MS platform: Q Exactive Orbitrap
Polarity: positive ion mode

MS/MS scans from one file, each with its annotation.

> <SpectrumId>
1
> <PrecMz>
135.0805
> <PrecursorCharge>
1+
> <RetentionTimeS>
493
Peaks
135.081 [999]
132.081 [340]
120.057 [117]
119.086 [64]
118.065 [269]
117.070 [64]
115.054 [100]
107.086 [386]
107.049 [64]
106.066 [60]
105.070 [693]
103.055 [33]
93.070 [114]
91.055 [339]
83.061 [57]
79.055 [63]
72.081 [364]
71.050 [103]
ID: Ion formula C9H11O+; adduct and structure open.
Assigned peaks: 71.050 C4H7O+ | 79.055 C6H7+ | 91.055 C7H7+ | 93.070 C7H9+ | 103.055 C8H7+ | 105.070 C8H9+ | 107.049 C7H7O+ | 107.086 C8H11+ | 117.070 C9H9+ | 120.057 C8H8O+• | 135.081 precursor

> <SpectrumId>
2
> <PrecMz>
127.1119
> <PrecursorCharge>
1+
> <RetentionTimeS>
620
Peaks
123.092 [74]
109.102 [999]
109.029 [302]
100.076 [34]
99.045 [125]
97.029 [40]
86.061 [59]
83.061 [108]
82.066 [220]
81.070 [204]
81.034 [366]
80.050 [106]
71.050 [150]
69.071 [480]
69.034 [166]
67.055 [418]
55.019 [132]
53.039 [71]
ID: Ion formula C8H15O+; adduct and structure open.
Chance of each structure: 5-hydroxyoctan-2-one, CCCC(O)CCC(C)=O as [M+H-H2O]+ 0.06 | 5-Octen-2-one, CCC=CCCC(C)=O as [M+H]+ 0.04 | something else 0.90
Assigned peaks: 53.039 C4H5+ | 55.019 C3H3O+ | 67.055 C5H7+ | 69.034 C4H5O+ | 69.071 C5H9+ | 71.050 C4H7O+ | 81.070 C6H9+ | 109.102 C8H13+
